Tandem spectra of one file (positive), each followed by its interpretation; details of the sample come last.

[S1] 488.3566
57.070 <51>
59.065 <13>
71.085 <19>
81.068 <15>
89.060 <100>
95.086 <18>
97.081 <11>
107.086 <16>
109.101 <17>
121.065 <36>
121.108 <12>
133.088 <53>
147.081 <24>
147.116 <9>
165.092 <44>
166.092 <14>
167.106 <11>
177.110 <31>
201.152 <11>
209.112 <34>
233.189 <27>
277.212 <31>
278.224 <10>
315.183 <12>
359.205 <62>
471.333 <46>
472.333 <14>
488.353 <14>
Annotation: The ion is C26H50NO7+. Class: Benzene and substituted derivatives. Estimated probability 1.00. Retention 43.5 min.
Peak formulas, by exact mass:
57.070 = C4H9+
71.085 = C5H11+
95.086 = C7H11+
107.086 = C8H11+
109.101 = C8H13+
121.065 = C8H9O+
147.081 = C10H11O+
147.116 = C11H15+
167.106 = C10H15O2+
201.152 = C14H19N+•
233.189 = C16H25O+
278.224 = C18H30O2+•
359.205 = C18H31O7+
471.333 = C26H47O7+
488.353 = precursor

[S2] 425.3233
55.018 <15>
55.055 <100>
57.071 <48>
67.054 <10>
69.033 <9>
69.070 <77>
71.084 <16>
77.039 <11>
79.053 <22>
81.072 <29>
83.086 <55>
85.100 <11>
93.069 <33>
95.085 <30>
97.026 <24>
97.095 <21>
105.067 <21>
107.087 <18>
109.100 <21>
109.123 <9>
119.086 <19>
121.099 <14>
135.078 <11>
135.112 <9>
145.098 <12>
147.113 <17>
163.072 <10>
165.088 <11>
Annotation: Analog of Radiclonic acid (CCC(C)CC(C)CC(CO)CC(C)C=C(C)C=C(CC(C)C(=O)O)C(=O)O); mass difference +28.0313, +C2H4. Likely C25H44O5, observed as [M+H]+. The link is tentative. Retention 39.2 min.
Peak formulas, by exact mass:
55.055 = C4H7+
57.071 = C4H9+
67.054 = C5H7+
69.033 = C4H5O+
69.070 = C5H9+
71.084 = C5H11+
79.053 = C6H7+
83.086 = C6H11+
85.100 = C6H13+
93.069 = C7H9+
95.085 = C7H11+
109.100 = C8H13+
119.086 = C9H11+
121.099 = C9H13+

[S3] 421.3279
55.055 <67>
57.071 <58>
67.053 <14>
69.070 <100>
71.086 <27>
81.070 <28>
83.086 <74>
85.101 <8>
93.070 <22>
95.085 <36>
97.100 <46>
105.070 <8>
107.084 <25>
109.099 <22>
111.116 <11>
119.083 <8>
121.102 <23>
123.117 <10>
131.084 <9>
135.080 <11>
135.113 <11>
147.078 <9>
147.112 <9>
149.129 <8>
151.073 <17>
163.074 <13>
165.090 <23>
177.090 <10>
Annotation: Level 3: related to the [M+H-H2O]+ ion of Radiclonic acid, CCC(C)CC(C)CC(CO)CC(C)C=C(C)C=C(CC(C)C(=O)O)C(=O)O, with +C3H6 (+42.0470 Da). That gives C26H45O4+. Treat the relationship as a lead only. Retention 38.5 min.
Peak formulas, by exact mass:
55.055 = C4H7+
57.071 = C4H9+
67.053 = C5H7+
69.070 = C5H9+
71.086 = C5H11+
81.070 = C6H9+
83.086 = C6H11+
85.101 = C6H13+
93.070 = C7H9+
95.085 = C7H11+
97.100 = C7H13+
107.084 = C8H11+
111.116 = C8H15+
123.117 = C9H15+
135.080 = C9H11O+
163.074 = C10H11O2+
165.090 = C10H13O2+

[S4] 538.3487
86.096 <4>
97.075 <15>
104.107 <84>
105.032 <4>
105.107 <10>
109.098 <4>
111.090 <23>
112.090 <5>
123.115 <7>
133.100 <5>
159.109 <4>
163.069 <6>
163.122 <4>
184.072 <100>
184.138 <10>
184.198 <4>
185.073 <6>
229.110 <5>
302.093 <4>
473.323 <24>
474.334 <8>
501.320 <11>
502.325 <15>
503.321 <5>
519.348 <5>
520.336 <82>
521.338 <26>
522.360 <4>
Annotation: The ion is C26H53NO8P+. Class: Glycerophospholipids. Estimated probability 0.96. Retention 39.3 min.
Peak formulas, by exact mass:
86.096 = C5H12N+
104.107 = C5H14NO+
105.032 = C7H5O+
123.115 = C9H15+
133.100 = C10H13+
184.072 = C5H15NO4P+
473.323 = C22H50O8P+
474.334 = C25H49NO5P+
501.320 = C26H48NO6P+•
502.325 = C26H49NO6P+
520.336 = C26H51NO7P+

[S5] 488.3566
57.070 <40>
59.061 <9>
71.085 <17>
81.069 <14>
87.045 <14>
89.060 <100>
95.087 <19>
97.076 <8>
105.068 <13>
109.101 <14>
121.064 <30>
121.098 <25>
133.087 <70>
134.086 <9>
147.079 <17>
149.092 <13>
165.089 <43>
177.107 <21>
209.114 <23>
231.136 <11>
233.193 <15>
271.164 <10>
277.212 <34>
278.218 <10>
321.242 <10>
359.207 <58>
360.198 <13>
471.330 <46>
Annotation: The ion is C26H50NO7+. Class: Benzene and substituted derivatives. Estimated probability 1.00. Retention 43.6 min.
Peak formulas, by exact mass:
57.070 = C4H9+
71.085 = C5H11+
81.069 = C6H9+
87.045 = C4H7O2+
105.068 = C8H9+
109.101 = C8H13+
121.064 = C8H9O+
147.079 = C10H11O+
165.089 = C10H13O2+
231.136 = C15H19O2+
359.207 = C18H31O7+
360.198 = C17H30NO7+
471.330 = C26H47O7+

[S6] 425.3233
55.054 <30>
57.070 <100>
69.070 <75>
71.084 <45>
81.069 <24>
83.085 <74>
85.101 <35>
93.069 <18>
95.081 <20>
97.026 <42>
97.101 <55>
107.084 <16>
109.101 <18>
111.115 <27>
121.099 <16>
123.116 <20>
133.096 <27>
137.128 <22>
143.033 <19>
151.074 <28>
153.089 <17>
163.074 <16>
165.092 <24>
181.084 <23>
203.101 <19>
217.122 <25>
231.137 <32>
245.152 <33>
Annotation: Best ion formula, uncertain: C25H45O5+. Estimated probability 0.57. Retention 39.2 min.
Peak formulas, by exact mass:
55.054 = C4H7+
57.070 = C4H9+
69.070 = C5H9+
71.084 = C5H11+
81.069 = C6H9+
83.085 = C6H11+
85.101 = C6H13+
93.069 = C7H9+
97.101 = C7H13+
107.084 = C8H11+
109.101 = C8H13+
111.115 = C8H15+
121.099 = C9H13+
123.116 = C9H15+
143.033 = C6H7O4+
151.074 = C9H11O2+
163.074 = C10H11O2+
181.084 = C10H13O3+
217.122 = C14H17O2+
231.137 = C15H19O2+

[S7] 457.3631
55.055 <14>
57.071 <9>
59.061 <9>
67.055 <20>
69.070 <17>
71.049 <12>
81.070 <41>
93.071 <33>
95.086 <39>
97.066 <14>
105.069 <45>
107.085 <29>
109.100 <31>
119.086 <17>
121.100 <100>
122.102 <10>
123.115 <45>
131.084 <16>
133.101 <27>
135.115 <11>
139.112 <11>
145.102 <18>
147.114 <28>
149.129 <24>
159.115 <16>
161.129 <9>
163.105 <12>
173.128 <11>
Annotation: Best ion formula, uncertain: C30H49O3+. Class: Prenol lipids. Estimated probability 0.85. Retention 42.5 min.
Peak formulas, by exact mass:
67.055 = C5H7+
69.070 = C5H9+
71.049 = C4H7O+
81.070 = C6H9+
93.071 = C7H9+
95.086 = C7H11+
97.066 = C6H9O+
105.069 = C8H9+
107.085 = C8H11+
109.100 = C8H13+
119.086 = C9H11+
121.100 = C9H13+
123.115 = C9H15+
131.084 = C10H11+
133.101 = C10H13+
139.112 = C9H15O+
159.115 = C12H15+

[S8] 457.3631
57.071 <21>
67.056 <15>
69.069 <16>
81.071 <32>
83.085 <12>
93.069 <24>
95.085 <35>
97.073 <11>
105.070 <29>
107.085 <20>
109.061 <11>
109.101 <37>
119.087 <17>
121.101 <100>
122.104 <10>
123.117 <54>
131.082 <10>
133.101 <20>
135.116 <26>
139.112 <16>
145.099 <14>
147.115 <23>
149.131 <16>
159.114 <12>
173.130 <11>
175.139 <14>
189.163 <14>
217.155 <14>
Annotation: C30H49O3+; most likely C30H48O3 as [M+H]+. No structure assigned. Estimated probability 0.71. Retention 40.5 min.
Peak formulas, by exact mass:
69.069 = C5H9+
83.085 = C6H11+
93.069 = C7H9+
95.085 = C7H11+
105.070 = C8H9+
107.085 = C8H11+
109.101 = C8H13+
121.101 = C9H13+
123.117 = C9H15+
133.101 = C10H13+
135.116 = C10H15+
139.112 = C9H15O+
145.099 = C11H13+
149.131 = C11H17+
173.130 = C13H17+
189.163 = C14H21+

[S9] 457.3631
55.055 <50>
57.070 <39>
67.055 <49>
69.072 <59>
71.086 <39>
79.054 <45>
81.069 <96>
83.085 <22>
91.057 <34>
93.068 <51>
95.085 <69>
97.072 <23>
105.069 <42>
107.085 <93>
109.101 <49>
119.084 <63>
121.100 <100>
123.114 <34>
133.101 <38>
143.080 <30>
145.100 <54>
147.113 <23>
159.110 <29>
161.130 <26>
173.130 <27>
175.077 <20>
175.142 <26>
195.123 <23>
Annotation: Best ion formula, uncertain: C30H49O3+. Estimated probability 0.78. Retention 43.4 min.
Peak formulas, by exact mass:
55.055 = C4H7+
57.070 = C4H9+
71.086 = C5H11+
79.054 = C6H7+
81.069 = C6H9+
83.085 = C6H11+
93.068 = C7H9+
95.085 = C7H11+
105.069 = C8H9+
107.085 = C8H11+
109.101 = C8H13+
119.084 = C9H11+
121.100 = C9H13+
133.101 = C10H13+
145.100 = C11H13+

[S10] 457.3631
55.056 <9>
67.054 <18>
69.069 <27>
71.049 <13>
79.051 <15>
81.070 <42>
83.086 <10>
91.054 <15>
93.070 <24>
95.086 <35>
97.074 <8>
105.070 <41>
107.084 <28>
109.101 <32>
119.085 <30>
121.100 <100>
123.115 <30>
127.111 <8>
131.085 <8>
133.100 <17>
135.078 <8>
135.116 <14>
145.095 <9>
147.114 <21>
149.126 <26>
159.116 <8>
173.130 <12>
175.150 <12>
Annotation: Best ion formula, uncertain: C30H49O3+. Class: Prenol lipids. Estimated probability 0.85. Retention 42.4 min.
Peak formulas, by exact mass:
67.054 = C5H7+
69.069 = C5H9+
71.049 = C4H7O+
81.070 = C6H9+
91.054 = C7H7+
93.070 = C7H9+
95.086 = C7H11+
105.070 = C8H9+
107.084 = C8H11+
109.101 = C8H13+
119.085 = C9H11+
121.100 = C9H13+
123.115 = C9H15+
127.111 = C8H15O+
131.085 = C10H11+
133.100 = C10H13+
135.116 = C10H15+
159.116 = C12H15+

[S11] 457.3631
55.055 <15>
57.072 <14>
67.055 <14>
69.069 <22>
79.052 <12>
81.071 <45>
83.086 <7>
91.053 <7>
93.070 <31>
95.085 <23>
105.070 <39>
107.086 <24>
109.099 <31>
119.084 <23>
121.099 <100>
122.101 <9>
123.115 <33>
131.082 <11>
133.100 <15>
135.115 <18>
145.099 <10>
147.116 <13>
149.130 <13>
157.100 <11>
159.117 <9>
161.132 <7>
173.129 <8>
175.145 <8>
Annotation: Best ion formula, uncertain: C30H49O3+. Class: Prenol lipids. Estimated probability 0.85. Retention 40.4 min.
Peak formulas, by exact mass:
55.055 = C4H7+
69.069 = C5H9+
81.071 = C6H9+
83.086 = C6H11+
91.053 = C7H7+
93.070 = C7H9+
95.085 = C7H11+
105.070 = C8H9+
107.086 = C8H11+
109.099 = C8H13+
119.084 = C9H11+
121.099 = C9H13+
133.100 = C10H13+
135.115 = C10H15+
145.099 = C11H13+
147.116 = C11H15+
157.100 = C12H13+
161.132 = C12H17+

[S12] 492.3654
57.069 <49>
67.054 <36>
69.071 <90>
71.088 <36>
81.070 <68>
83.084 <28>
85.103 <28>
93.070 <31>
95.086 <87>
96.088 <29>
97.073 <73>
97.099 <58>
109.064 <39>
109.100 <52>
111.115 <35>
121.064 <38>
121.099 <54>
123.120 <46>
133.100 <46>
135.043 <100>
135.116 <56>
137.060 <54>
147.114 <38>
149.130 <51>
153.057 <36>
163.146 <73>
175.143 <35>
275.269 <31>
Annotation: The ion is C29H50NO5+. Estimated probability 0.99. Retention 41.3 min.
Peak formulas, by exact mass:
57.069 = C4H9+
67.054 = C5H7+
69.071 = C5H9+
81.070 = C6H9+
83.084 = C6H11+
93.070 = C7H9+
95.086 = C7H11+
109.064 = C7H9O+
109.100 = C8H13+
121.064 = C8H9O+
133.100 = C10H13+
135.043 = C8H7O2+
135.116 = C10H15+
137.060 = C8H9O2+
153.057 = C11H7N+•

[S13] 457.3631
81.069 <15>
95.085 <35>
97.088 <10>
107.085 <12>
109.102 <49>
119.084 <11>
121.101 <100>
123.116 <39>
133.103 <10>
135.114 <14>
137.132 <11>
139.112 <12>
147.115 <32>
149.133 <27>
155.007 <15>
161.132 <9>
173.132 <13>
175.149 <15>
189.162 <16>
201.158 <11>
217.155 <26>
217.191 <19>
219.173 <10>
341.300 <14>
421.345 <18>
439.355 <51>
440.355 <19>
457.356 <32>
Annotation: The ion is C30H49O3+. Estimated probability 0.94. Retention 40.4 min.
Peak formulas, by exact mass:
81.069 = C6H9+
95.085 = C7H11+
107.085 = C8H11+
109.102 = C8H13+
119.084 = C9H11+
121.101 = C9H13+
123.116 = C9H15+
137.132 = C10H17+
139.112 = C9H15O+
147.115 = C11H15+
149.133 = C11H17+
161.132 = C12H17+
173.132 = C13H17+
189.162 = C14H21+
219.173 = C15H23O+
421.345 = C30H45O+
439.355 = C30H47O2+

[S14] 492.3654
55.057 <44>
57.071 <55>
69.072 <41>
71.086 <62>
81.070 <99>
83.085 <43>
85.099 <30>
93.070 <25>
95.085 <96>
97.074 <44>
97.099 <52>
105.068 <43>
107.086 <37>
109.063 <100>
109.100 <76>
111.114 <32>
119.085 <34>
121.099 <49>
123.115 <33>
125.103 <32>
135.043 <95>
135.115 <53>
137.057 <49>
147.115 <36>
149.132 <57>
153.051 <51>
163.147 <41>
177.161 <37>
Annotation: C29H50NO5+; most likely C29H46O5 as [M+NH4]+. No structure assigned. Estimated probability 0.96. Retention 41.1 min.
Peak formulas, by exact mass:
57.071 = C4H9+
71.086 = C5H11+
81.070 = C6H9+
83.085 = C6H11+
93.070 = C7H9+
95.085 = C7H11+
107.086 = C8H11+
109.063 = C7H9O+
109.100 = C8H13+
119.085 = C9H11+
123.115 = C9H15+
135.043 = C8H7O2+
135.115 = C10H15+
147.115 = C11H15+
149.132 = C11H17+
163.147 = C12H19+

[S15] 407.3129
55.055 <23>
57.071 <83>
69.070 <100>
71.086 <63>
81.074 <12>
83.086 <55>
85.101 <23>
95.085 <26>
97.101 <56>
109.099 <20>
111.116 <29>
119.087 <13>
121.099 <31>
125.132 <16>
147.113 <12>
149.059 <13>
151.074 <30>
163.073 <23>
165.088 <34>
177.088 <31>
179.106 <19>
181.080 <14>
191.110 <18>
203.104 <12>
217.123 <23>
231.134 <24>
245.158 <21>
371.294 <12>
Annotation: Best ion formula, uncertain: C25H43O4+. Estimated probability 0.69. Retention 38.9 min.
Peak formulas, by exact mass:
55.055 = C4H7+
57.071 = C4H9+
69.070 = C5H9+
71.086 = C5H11+
83.086 = C6H11+
85.101 = C6H13+
95.085 = C7H11+
97.101 = C7H13+
111.116 = C8H15+
125.132 = C9H17+
149.059 = C9H9O2+
151.074 = C9H11O2+
163.073 = C10H11O2+
179.106 = C11H15O2+
203.104 = C13H15O2+
217.123 = C14H17O2+
371.294 = C25H39O2+

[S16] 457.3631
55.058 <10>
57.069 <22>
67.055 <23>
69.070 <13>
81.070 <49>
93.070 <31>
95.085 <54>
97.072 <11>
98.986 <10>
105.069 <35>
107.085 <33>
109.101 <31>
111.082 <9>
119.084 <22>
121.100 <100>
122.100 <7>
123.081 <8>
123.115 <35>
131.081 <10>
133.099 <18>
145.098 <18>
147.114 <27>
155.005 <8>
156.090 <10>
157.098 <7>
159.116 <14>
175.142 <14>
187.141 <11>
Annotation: Best ion formula, uncertain: C30H49O3+. Class: Prenol lipids. Estimated probability 0.85. Retention 40.5 min.
Peak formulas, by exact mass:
57.069 = C4H9+
67.055 = C5H7+
69.070 = C5H9+
81.070 = C6H9+
93.070 = C7H9+
95.085 = C7H11+
105.069 = C8H9+
107.085 = C8H11+
109.101 = C8H13+
119.084 = C9H11+
121.100 = C9H13+
123.081 = C8H11O+
123.115 = C9H15+
159.116 = C12H15+

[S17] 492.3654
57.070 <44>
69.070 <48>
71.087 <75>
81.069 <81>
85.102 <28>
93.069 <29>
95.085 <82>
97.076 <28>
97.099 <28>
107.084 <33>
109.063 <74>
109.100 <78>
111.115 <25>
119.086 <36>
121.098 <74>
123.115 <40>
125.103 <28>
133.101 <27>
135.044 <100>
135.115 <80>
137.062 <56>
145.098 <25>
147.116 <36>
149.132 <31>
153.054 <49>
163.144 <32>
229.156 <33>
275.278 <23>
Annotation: C29H50NO5+; most likely C29H46O5 as [M+NH4]+. No structure assigned. Estimated probability 0.96. Retention 41.1 min.
Peak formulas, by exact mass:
57.070 = C4H9+
69.070 = C5H9+
81.069 = C6H9+
93.069 = C7H9+
95.085 = C7H11+
107.084 = C8H11+
109.100 = C8H13+
111.115 = C8H15+
119.086 = C9H11+
123.115 = C9H15+
133.101 = C10H13+
135.044 = C8H7O2+
135.115 = C10H15+
147.116 = C11H15+
149.132 = C11H17+
153.054 = C8H9O3+
229.156 = C16H21O+

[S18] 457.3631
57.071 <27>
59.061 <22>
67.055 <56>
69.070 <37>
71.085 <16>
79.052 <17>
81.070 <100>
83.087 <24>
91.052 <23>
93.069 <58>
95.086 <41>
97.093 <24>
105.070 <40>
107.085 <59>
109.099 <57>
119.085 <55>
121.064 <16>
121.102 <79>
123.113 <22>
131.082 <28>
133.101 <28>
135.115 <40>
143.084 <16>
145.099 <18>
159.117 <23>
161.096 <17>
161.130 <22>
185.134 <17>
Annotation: The ion is C30H49O3+. Class: Prenol lipids. Estimated probability 1.00. Retention 43.5 min.
Peak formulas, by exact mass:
57.071 = C4H9+
67.055 = C5H7+
69.070 = C5H9+
71.085 = C5H11+
81.070 = C6H9+
93.069 = C7H9+
95.086 = C7H11+
105.070 = C8H9+
107.085 = C8H11+
119.085 = C9H11+
121.064 = C8H9O+
121.102 = C9H13+
133.101 = C10H13+
135.115 = C10H15+
143.084 = C11H11+
159.117 = C12H15+
161.096 = C11H13O+

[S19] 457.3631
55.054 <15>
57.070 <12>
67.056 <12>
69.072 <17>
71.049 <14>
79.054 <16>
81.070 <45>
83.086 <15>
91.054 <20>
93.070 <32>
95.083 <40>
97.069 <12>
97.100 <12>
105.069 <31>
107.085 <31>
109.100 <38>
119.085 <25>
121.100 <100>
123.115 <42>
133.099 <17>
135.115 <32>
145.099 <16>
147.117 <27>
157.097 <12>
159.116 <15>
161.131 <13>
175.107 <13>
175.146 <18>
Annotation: Best ion formula, uncertain: C30H49O3+. Estimated probability 0.54. Retention 42.4 min.
Peak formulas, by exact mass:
55.054 = C4H7+
57.070 = C4H9+
71.049 = C4H7O+
79.054 = C6H7+
81.070 = C6H9+
83.086 = C6H11+
91.054 = C7H7+
93.070 = C7H9+
97.100 = C7H13+
105.069 = C8H9+
107.085 = C8H11+
109.100 = C8H13+
119.085 = C9H11+
121.100 = C9H13+
123.115 = C9H15+
147.117 = C11H15+
159.116 = C12H15+
161.131 = C12H17+
175.146 = C13H19+

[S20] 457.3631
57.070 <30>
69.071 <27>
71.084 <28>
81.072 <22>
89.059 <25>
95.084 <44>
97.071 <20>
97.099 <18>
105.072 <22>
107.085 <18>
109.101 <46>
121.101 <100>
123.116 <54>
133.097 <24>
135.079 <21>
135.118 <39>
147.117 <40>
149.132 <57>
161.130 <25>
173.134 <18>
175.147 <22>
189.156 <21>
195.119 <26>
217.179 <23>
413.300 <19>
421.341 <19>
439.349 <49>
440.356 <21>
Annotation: The ion is C30H49O3+. Estimated probability 0.95. Retention 40.2 min.
Peak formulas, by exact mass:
57.070 = C4H9+
69.071 = C5H9+
71.084 = C5H11+
107.085 = C8H11+
109.101 = C8H13+
121.101 = C9H13+
123.116 = C9H15+
135.079 = C9H11O+
149.132 = C11H17+
175.147 = C13H19+
217.179 = C12H25O3+
413.300 = C27H41O3+
421.341 = C30H45O+

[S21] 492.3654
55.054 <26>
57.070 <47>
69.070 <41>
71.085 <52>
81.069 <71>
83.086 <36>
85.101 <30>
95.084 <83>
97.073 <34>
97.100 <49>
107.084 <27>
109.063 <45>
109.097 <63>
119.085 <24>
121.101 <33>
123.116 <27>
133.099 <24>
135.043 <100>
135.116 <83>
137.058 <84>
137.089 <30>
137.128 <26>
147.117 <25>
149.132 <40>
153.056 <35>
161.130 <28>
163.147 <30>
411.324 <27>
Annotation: The ion is C29H50NO5+. Estimated probability 0.99. Retention 41.3 min.
Peak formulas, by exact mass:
55.054 = C4H7+
57.070 = C4H9+
69.070 = C5H9+
71.085 = C5H11+
81.069 = C6H9+
83.086 = C6H11+
85.101 = C6H13+
95.084 = C7H11+
97.100 = C7H13+
107.084 = C8H11+
109.063 = C7H9O+
119.085 = C9H11+
121.101 = C9H13+
123.116 = C9H15+
135.043 = C8H7O2+
135.116 = C10H15+
137.058 = C8H9O2+
149.132 = C11H17+
153.056 = C11H7N+•
163.147 = C12H19+
411.324 = C28H43O2+

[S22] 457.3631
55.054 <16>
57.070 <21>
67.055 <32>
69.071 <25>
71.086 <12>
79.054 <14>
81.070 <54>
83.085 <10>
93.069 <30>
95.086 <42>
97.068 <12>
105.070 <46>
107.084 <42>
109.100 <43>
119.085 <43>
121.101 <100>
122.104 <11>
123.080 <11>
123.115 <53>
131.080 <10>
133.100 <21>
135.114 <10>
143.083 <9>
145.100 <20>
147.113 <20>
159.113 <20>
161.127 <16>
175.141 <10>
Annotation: Best ion formula, uncertain: C30H49O3+. Class: Prenol lipids. Estimated probability 0.85. Retention 40.5 min.
Peak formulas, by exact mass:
55.054 = C4H7+
57.070 = C4H9+
71.086 = C5H11+
79.054 = C6H7+
81.070 = C6H9+
83.085 = C6H11+
93.069 = C7H9+
95.086 = C7H11+
105.070 = C8H9+
107.084 = C8H11+
109.100 = C8H13+
119.085 = C9H11+
121.101 = C9H13+
123.080 = C8H11O+
123.115 = C9H15+
133.100 = C10H13+
145.100 = C11H13+

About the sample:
Sample origin: Sarcandra hainanensis
Acquired on: 6520B Q-TOF LC/MS
Study design: UPLC-MS/MS profiling of a Sarcandra hainanensis plant extract to discover lindenane sesquiterpenoids. Runs differ only by the precursor m/z range acquired; there is no comparison between experimental groups.
Run details: material: plant extract
Title: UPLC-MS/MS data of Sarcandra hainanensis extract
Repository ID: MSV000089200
